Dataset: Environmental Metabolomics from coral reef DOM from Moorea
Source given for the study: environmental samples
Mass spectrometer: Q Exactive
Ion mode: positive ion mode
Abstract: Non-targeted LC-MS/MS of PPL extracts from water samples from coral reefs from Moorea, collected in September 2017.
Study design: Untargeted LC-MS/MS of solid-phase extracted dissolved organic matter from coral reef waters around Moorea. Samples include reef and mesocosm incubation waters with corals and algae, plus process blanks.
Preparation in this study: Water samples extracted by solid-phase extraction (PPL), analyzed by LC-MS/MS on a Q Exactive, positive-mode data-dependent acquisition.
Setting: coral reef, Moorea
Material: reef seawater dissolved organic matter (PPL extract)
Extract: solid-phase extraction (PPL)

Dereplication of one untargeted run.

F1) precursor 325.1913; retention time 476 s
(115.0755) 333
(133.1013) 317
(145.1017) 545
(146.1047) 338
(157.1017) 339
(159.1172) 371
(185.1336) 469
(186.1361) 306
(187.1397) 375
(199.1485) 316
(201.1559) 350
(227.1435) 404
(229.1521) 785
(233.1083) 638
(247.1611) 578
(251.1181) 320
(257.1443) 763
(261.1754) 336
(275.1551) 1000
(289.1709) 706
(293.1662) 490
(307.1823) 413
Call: Composition C20H25N2O2+; not identified further.
Fragment ions: 293.1662 C19H21N2O+ (loss of CH4O); 289.1709 C20H21N2+ (loss of 2 H2O); 275.1551 C19H19N2+ (loss of CH6O2); 251.1181 C16H15N2O+ (loss of C4H10O); 227.1435 C16H19O+ (loss of C4H6N2O); 199.1485 C15H19+; 185.1336 C14H17+; 159.1172 C12H15+; 157.1017 C12H13+; 133.1013 C10H13+; 115.0755 C6H11O2+

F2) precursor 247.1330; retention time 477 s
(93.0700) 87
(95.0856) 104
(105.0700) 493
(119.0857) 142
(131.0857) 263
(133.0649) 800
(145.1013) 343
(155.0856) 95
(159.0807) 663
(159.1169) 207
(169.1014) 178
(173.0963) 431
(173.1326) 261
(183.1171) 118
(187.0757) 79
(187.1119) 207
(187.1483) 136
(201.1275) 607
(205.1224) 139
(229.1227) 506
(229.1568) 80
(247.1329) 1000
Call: Composition C15H19O3+; not identified further.
Fragment ions: 247.1329 precursor; 229.1227 C15H17O2+ (loss of H2O); 205.1224 C13H17O2+ (loss of C2H2O); 201.1275 C14H17O+ (loss of CH2O2); 187.1119 C13H15O+ (loss of C2H4O2); 187.0757 C12H11O2+ (loss of C3H8O); 183.1171 C14H15+ (loss of CH2O2 + H2O); 173.1326 C13H17+ (loss of C2H2O3); 173.0963 C12H13O+ (loss of C3H6O2); 169.1014 C13H13+ (loss of C2H6O3); 159.1169 C12H15+ (loss of C3H4O3); 159.0807 C11H11O+ (loss of C4H8O2); 155.0856 C12H11+ (loss of C3H8O3); 133.0649 C9H9O+; 119.0857 C9H11+; 105.0700 C8H9+; 95.0856 C7H11+; 93.0700 C7H9+

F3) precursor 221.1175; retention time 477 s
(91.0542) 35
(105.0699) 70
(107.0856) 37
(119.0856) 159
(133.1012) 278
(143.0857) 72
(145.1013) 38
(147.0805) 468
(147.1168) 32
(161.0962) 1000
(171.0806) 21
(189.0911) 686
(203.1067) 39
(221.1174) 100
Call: Composition C13H17O3+; not identified further.
Fragment ions: 221.1174 precursor; 189.0911 C12H13O2+ (loss of CH4O); 161.0962 C11H13O+ (loss of C2H4O2); 147.0805 C10H11O+ (loss of C3H6O2); 143.0857 C11H11+ (loss of C2H6O3); 133.1012 C10H13+ (loss of C3H4O3); 119.0856 C9H11+; 105.0699 C8H9+

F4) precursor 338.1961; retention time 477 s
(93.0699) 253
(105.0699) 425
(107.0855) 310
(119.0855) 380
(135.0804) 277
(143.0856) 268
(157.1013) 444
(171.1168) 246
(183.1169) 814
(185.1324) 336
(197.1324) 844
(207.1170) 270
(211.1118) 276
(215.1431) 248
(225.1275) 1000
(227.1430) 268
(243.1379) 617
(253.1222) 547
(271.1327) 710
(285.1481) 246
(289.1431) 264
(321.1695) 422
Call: Composition C18H28NO5+; not identified further.
Fragment ions: 321.1695 C18H25O5+ (loss of NH3); 289.1431 C17H21O4+ (loss of CH7NO); 285.1481 C18H21O3+ (loss of 2 H2O + NH3); 271.1327 C17H19O3+ (loss of CH9NO2); 253.1222 C17H17O2+ (loss of CH11NO3); 243.1379 C16H19O2+ (loss of C2H9NO3); 227.1430 C16H19O+; 225.1275 C16H17O+; 215.1431 C15H19O+; 211.1118 C15H15O+; 207.1170 C16H15+; 197.1324 C15H17+; 185.1324 C14H17+; 183.1169 C14H15+; 171.1168 C13H15+; 157.1013 C12H13+; 143.0856 C11H11+; 135.0804 C9H11O+; 119.0855 C9H11+; 107.0855 C8H11+; 105.0699 C8H9+; 93.0699 C7H9+

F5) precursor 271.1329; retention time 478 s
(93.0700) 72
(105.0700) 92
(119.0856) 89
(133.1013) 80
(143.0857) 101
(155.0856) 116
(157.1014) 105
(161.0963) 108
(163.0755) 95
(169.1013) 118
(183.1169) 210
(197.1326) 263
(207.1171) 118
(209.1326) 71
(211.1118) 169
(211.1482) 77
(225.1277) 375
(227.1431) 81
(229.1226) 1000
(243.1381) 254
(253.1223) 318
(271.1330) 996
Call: Level 3: related to the [M+H-H2O]+ ion of Psilostachyin B, C=C1C(=O)OC2C1CCC(C)=C1CCC(=O)OC12C, with +C2H2 (+26.0157 Da). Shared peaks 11, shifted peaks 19. That gives C17H19O3+. The scaffold is a hypothesis. Co-elutes with F4, which gives this ion as a fragment: possibly formed in the source.
Fragment ions: 271.1330 precursor; 253.1223 C17H17O2+ (loss of H2O); 243.1381 C16H19O2+ (loss of CO); 229.1226 C15H17O2+ (loss of C2H2O); 225.1277 C16H17O+ (loss of CH2O2); 211.1118 C15H15O+ (loss of C2H4O2); 207.1171 C16H15+ (loss of CH2O2 + H2O); 197.1326 C15H17+ (loss of C2H2O3); 183.1169 C14H15+ (loss of C3H4O3); 169.1013 C13H13+; 161.0963 C11H13O+; 157.1014 C12H13+; 155.0856 C12H11+; 143.0857 C11H11+; 133.1013 C10H13+; 119.0856 C9H11+; 105.0700 C8H9+; 93.0700 C7H9+

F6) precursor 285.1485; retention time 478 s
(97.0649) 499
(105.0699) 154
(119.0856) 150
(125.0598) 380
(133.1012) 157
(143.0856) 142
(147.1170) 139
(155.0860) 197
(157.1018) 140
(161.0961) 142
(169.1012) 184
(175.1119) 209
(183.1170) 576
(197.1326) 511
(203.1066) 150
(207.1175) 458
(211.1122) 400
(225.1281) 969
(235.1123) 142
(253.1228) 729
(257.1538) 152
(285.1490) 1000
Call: Composition C18H21O3+; not identified further. Possibly formed in the source. Co-elutes with F4, which gives this ion as a fragment: possibly formed in the source.
Fragment ions: 285.1490 precursor; 257.1538 C17H21O2+ (loss of CO); 253.1228 C17H17O2+ (loss of CH4O); 235.1123 C17H15O+ (loss of CH6O2); 225.1281 C16H17O+ (loss of C2H4O2); 211.1122 C15H15O+ (loss of C3H6O2); 207.1175 C16H15+ (loss of C2H6O3); 203.1066 C13H15O2+ (loss of C5H6O); 197.1326 C15H17+ (loss of C3H4O3); 183.1170 C14H15+; 175.1119 C12H15O+; 169.1012 C13H13+; 161.0961 C11H13O+; 157.1018 C12H13+; 155.0860 C12H11+; 147.1170 C11H15+; 143.0856 C11H11+; 133.1012 C10H13+; 125.0598 C7H9O2+; 119.0856 C9H11+; 105.0699 C8H9+; 97.0649 C6H9O+

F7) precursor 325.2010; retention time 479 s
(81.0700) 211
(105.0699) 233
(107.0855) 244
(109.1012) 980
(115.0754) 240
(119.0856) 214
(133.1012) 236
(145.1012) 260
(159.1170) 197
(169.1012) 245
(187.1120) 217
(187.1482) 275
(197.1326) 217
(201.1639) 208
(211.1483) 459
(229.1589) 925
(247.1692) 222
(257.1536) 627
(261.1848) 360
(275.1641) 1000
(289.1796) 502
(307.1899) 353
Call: Composition C18H29O5+; not identified further.
Fragment ions: 307.1899 C18H27O4+ (loss of H2O); 289.1796 C18H25O3+ (loss of 2 H2O); 275.1641 C17H23O3+ (loss of CH6O2); 261.1848 C17H25O2+ (loss of CH2O2 + H2O); 257.1536 C17H21O2+ (loss of CH8O3); 247.1692 C16H23O2+ (loss of C2H6O3); 229.1589 C16H21O+ (loss of C2H8O4); 211.1483 C16H19+; 201.1639 C15H21+; 197.1326 C15H17+; 187.1482 C14H19+; 169.1012 C13H13+; 159.1170 C12H15+; 133.1012 C10H13+; 119.0856 C9H11+; 115.0754 C6H11O2+; 109.1012 C8H13+; 107.0855 C8H11+; 105.0699 C8H9+; 81.0700 C6H9+

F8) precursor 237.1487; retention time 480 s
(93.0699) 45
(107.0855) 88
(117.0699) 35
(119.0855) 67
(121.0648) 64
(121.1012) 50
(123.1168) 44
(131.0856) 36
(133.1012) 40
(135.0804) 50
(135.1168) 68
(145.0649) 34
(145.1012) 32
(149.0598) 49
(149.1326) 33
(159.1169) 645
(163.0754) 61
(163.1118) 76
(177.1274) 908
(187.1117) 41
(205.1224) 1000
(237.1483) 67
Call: C14H21O3+; most likely C14H20O3 as [M+H]+. No structure assigned.
Fragment ions: 237.1483 precursor; 205.1224 C13H17O2+ (loss of CH4O); 187.1117 C13H15O+ (loss of CH6O2); 177.1274 C12H17O+ (loss of C2H4O2); 163.1118 C11H15O+ (loss of C3H6O2); 163.0754 C10H11O2+ (loss of C4H10O); 159.1169 C12H15+ (loss of C2H6O3); 149.0598 C9H9O2+ (loss of C5H12O); 135.1168 C10H15+; 135.0804 C9H11O+; 133.1012 C10H13+; 123.1168 C9H15+; 121.1012 C9H13+; 121.0648 C8H9O+; 119.0855 C9H11+; 107.0855 C8H11+; 93.0699 C7H9+

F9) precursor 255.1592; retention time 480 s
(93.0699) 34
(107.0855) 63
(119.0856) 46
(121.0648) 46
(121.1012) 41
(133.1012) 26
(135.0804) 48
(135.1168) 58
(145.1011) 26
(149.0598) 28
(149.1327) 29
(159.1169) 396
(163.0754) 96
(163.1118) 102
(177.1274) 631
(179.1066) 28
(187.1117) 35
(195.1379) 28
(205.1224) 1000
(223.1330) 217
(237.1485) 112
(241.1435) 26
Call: C14H23O4+; most likely C14H22O4 as [M+H]+. No structure assigned.
Fragment ions: 237.1485 C14H21O3+ (loss of H2O); 223.1330 C13H19O3+ (loss of CH4O); 205.1224 C13H17O2+ (loss of CH6O2); 177.1274 C12H17O+ (loss of C2H6O3); 163.1118 C11H15O+ (loss of C3H8O3); 159.1169 C12H15+ (loss of C2H8O4); 135.1168 C10H15+; 135.0804 C9H11O+; 121.1012 C9H13+; 121.0648 C8H9O+; 119.0856 C9H11+; 107.0855 C8H11+

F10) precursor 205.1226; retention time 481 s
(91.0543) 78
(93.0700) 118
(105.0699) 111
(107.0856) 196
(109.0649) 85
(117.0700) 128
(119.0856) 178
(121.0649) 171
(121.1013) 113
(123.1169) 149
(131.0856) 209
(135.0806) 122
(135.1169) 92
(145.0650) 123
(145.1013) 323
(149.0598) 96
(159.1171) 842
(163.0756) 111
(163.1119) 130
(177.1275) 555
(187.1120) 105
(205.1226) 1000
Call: Composition C13H17O2+; not identified further.
Fragment ions: 205.1226 precursor; 187.1120 C13H15O+ (loss of H2O); 177.1275 C12H17O+ (loss of CO); 163.1119 C11H15O+ (loss of C2H2O); 163.0756 C10H11O2+ (loss of C3H6); 159.1171 C12H15+ (loss of CH2O2); 149.0598 C9H9O2+ (loss of C4H8); 145.0650 C10H9O+ (loss of C3H8O); 135.1169 C10H15+ (loss of C3H2O2); 135.0806 C9H11O+ (loss of C4H6O); 123.1169 C9H15+ (loss of C4H2O2); 121.1013 C9H13+ (loss of C4H4O2); 121.0649 C8H9O+ (loss of C5H8O); 119.0856 C9H11+ (loss of C4H6O2); 117.0700 C9H9+ (loss of C4H8O2); 109.0649 C7H9O+ (loss of C6H8O); 107.0856 C8H11+ (loss of C5H6O2); 105.0699 C8H9+; 93.0700 C7H9+; 91.0543 C7H7+

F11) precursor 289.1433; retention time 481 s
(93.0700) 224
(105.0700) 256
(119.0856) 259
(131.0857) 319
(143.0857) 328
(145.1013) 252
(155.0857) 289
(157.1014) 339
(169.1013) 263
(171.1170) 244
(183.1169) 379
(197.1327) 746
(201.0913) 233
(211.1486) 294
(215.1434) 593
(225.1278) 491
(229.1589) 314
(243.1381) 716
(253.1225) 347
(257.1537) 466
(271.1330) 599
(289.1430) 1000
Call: Composition C17H21O4+; not identified further.
Fragment ions: 289.1430 precursor; 271.1330 C17H19O3+ (loss of H2O); 253.1225 C17H17O2+ (loss of 2 H2O); 243.1381 C16H19O2+ (loss of CH2O2); 225.1278 C16H17O+ (loss of CH2O2 + H2O); 215.1434 C15H19O+ (loss of C2H2O3); 211.1486 C16H19+ (loss of CH2O4); 201.0913 C13H13O2+ (loss of C4H8O2); 197.1327 C15H17+ (loss of C2H4O4); 183.1169 C14H15+; 171.1170 C13H15+; 169.1013 C13H13+; 157.1014 C12H13+; 155.0857 C12H11+; 143.0857 C11H11+; 119.0856 C9H11+; 105.0700 C8H9+; 93.0700 C7H9+

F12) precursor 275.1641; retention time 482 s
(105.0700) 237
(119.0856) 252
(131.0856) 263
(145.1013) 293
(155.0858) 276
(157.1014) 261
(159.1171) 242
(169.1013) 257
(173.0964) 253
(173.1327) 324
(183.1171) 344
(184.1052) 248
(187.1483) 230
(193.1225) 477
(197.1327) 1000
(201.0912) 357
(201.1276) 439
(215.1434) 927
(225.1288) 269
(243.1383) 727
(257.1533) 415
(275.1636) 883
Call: Composition C17H23O3+; not identified further. Possibly an in-source product of F7.
Fragment ions: 275.1636 precursor; 257.1533 C17H21O2+ (loss of H2O); 243.1383 C16H19O2+ (loss of CH4O); 215.1434 C15H19O+ (loss of C2H4O2); 201.1276 C14H17O+ (loss of C3H6O2); 201.0912 C13H13O2+ (loss of C4H10O); 197.1327 C15H17+ (loss of C2H6O3); 193.1225 C12H17O2+ (loss of C5H6O); 187.1483 C14H19+ (loss of C3H4O3); 183.1171 C14H15+ (loss of C3H8O3); 173.1327 C13H17+; 173.0964 C12H13O+; 169.1013 C13H13+; 159.1171 C12H15+; 157.1014 C12H13+; 155.0858 C12H11+; 119.0856 C9H11+; 105.0700 C8H9+

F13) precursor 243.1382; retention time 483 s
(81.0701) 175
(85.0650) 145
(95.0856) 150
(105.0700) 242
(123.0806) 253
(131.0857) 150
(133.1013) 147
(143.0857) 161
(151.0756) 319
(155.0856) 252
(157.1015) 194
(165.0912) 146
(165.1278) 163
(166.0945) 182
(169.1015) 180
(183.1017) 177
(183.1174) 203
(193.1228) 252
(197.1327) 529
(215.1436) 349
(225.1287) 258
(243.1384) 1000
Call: Composition C16H19O2+; not identified further. May be an in-source fragment of F11.
Fragment ions: 243.1384 precursor; 215.1436 C15H19O+ (loss of CO); 197.1327 C15H17+ (loss of CH2O2); 193.1228 C12H17O2+ (loss of C4H2); 183.1174 C14H15+ (loss of C2H4O2); 169.1015 C13H13+ (loss of C3H6O2); 165.0912 C10H13O2+ (loss of C6H6); 157.1015 C12H13+ (loss of C4H6O2); 155.0856 C12H11+ (loss of C4H8O2); 151.0756 C9H11O2+ (loss of C7H8); 143.0857 C11H11+; 133.1013 C10H13+; 123.0806 C8H11O+; 105.0700 C8H9+; 95.0856 C7H11+; 85.0650 C5H9O+; 81.0701 C6H9+

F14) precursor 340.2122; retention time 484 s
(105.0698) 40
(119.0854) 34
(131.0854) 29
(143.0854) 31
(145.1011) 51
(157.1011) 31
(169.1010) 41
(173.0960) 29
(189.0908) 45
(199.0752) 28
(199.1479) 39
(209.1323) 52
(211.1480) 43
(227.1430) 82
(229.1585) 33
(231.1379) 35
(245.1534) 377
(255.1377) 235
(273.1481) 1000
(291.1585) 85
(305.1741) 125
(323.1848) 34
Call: Composition C18H30NO5+; not identified further.
Fragment ions: 305.1741 C18H25O4+ (loss of H2O + NH3); 291.1585 C17H23O4+ (loss of CH7NO); 273.1481 C17H21O3+ (loss of CH9NO2); 255.1377 C17H19O2+ (loss of CH11NO3); 245.1534 C16H21O2+ (loss of C2H9NO3); 227.1430 C16H19O+; 211.1480 C16H19+; 209.1323 C16H17+; 169.1010 C13H13+; 105.0698 C8H9+

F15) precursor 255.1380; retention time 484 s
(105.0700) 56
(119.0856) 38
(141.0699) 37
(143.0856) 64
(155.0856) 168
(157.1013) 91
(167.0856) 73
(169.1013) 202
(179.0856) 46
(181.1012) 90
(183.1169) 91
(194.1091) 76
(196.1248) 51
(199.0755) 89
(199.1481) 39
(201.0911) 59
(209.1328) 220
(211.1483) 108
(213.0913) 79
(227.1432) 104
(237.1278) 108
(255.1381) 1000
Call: Composition C17H19O2+; not identified further.
Fragment ions: 255.1381 precursor; 237.1278 C17H17O+ (loss of H2O); 227.1432 C16H19O+ (loss of CO); 213.0913 C14H13O2+ (loss of C3H6); 211.1483 C16H19+ (loss of CO2); 209.1328 C16H17+ (loss of CH2O2); 201.0911 C13H13O2+ (loss of C4H6); 199.1481 C15H19+ (loss of C2O2); 199.0755 C13H11O2+ (loss of C4H8); 196.1248 C15H16+•; 194.1091 C15H14+•; 183.1169 C14H15+ (loss of C3H4O2); 181.1012 C14H13+ (loss of C3H6O2); 179.0856 C14H11+ (loss of C3H8O2); 169.1013 C13H13+ (loss of C4H6O2); 167.0856 C13H11+ (loss of C4H8O2); 157.1013 C12H13+ (loss of C5H6O2); 155.0856 C12H11+; 143.0856 C11H11+; 141.0699 C11H9+; 119.0856 C9H11+; 105.0700 C8H9+

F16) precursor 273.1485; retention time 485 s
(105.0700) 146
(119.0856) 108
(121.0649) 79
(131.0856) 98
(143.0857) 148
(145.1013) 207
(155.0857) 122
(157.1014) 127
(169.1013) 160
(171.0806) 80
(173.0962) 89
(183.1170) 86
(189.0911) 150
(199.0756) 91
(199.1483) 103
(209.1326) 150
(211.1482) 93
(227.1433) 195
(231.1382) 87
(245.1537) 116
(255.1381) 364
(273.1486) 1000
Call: Level 3: related to the [M+H-H2O]+ ion of parthenolide, C=C1C(=O)OC2C1CCC(C)=CCCC1(C)OC21, with +C2H2O (+42.0106 Da). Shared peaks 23, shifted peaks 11. That gives C17H21O3+. The scaffold is a hypothesis. Co-elutes with F14, which gives this ion as a fragment: possibly formed in the source.
Fragment ions: 273.1486 precursor; 255.1381 C17H19O2+ (loss of H2O); 245.1537 C16H21O2+ (loss of CO); 231.1382 C15H19O2+ (loss of C2H2O); 227.1433 C16H19O+ (loss of CH2O2); 199.0756 C13H11O2+ (loss of C4H10O); 189.0911 C12H13O2+ (loss of C5H8O); 173.0962 C12H13O+; 171.0806 C12H11O+; 169.1013 C13H13+; 157.1014 C12H13+; 155.0857 C12H11+; 143.0857 C11H11+; 121.0649 C8H9O+; 119.0856 C9H11+; 105.0700 C8H9+

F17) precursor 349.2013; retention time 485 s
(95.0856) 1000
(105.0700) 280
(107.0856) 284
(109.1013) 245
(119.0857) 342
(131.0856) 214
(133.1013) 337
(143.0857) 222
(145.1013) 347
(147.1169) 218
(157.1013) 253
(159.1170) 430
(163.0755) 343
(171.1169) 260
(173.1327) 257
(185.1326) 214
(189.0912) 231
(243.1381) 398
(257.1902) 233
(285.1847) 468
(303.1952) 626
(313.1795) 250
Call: C20H29O5+; most likely C20H28O5 as [M+H]+. No structure assigned.
Fragment ions: 313.1795 C20H25O3+ (loss of 2 H2O); 303.1952 C19H27O3+ (loss of CH2O2); 285.1847 C19H25O2+ (loss of CH2O2 + H2O); 257.1902 C18H25O+ (loss of C2H4O4); 243.1381 C16H19O2+; 189.0912 C12H13O2+; 185.1326 C14H17+; 173.1327 C13H17+; 171.1169 C13H15+; 163.0755 C10H11O2+; 159.1170 C12H15+; 157.1013 C12H13+; 147.1169 C11H15+; 143.0857 C11H11+; 133.1013 C10H13+; 119.0857 C9H11+; 109.1013 C8H13+; 107.0856 C8H11+; 105.0700 C8H9+; 95.0856 C7H11+

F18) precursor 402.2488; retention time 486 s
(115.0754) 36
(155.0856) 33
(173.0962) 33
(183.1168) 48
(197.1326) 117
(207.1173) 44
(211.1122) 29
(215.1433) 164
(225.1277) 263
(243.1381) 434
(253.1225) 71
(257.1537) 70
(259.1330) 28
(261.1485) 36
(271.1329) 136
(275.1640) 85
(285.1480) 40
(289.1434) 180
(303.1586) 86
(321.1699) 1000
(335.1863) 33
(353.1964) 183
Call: C20H36NO7+; most likely C20H32O7 as [M+NH4]+. No structure assigned.
Fragment ions: 353.1964 C19H29O6+ (loss of CH7NO); 321.1699 C18H25O5+ (loss of C2H11NO2); 303.1586 C18H23O4+ (loss of C2H13NO3); 289.1434 C17H21O4+; 275.1640 C17H23O3+; 271.1329 C17H19O3+; 257.1537 C17H21O2+; 215.1433 C15H19O+; 207.1173 C16H15+; 197.1326 C15H17+; 183.1168 C14H15+

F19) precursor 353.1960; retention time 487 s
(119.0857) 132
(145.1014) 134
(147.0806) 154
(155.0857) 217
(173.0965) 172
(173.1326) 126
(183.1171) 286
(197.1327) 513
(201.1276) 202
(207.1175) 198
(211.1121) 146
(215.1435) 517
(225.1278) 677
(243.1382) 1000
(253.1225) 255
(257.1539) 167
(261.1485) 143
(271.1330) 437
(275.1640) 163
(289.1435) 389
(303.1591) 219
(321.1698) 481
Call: C19H29O6+; most likely C19H28O6 as [M+H]+. No structure assigned.
Fragment ions: 321.1698 C18H25O5+ (loss of CH4O); 303.1591 C18H23O4+ (loss of CH6O2); 289.1435 C17H21O4+ (loss of C2H8O2); 275.1640 C17H23O3+ (loss of C2H6O3); 271.1330 C17H19O3+ (loss of C2H10O3); 261.1485 C16H21O3+ (loss of C3H8O3); 257.1539 C17H21O2+ (loss of C2H8O4); 253.1225 C17H17O2+; 243.1382 C16H19O2+; 225.1278 C16H17O+; 215.1435 C15H19O+; 207.1175 C16H15+; 201.1276 C14H17O+; 183.1171 C14H15+; 173.1326 C13H17+; 173.0965 C12H13O+; 155.0857 C12H11+; 147.0806 C10H11O+; 119.0857 C9H11+

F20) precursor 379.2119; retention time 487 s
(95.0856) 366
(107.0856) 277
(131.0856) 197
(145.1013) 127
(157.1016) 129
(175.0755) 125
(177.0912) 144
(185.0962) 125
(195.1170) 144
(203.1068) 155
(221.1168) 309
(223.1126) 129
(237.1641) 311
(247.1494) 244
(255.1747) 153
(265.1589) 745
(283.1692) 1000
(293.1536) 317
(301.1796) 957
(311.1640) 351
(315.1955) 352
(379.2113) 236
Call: C21H31O6+; most likely C21H30O6 as [M+H]+. No structure assigned.
Fragment ions: 379.2113 precursor; 315.1955 C20H27O3+ (loss of CH2O2 + H2O); 311.1640 C20H23O3+ (loss of CH8O3); 301.1796 C19H25O3+ (loss of C2H6O3); 293.1536 C20H21O2+ (loss of CH10O4); 283.1692 C19H23O2+ (loss of C2H8O4); 265.1589 C19H21O+; 255.1747 C18H23O+; 247.1494 C19H19+; 237.1641 C18H21+; 221.1168 C13H17O3+; 203.1068 C13H15O2+; 195.1170 C15H15+; 185.0962 C13H13O+; 177.0912 C11H13O2+; 175.0755 C11H11O2+; 157.1016 C12H13+; 107.0856 C8H11+; 95.0856 C7H11+
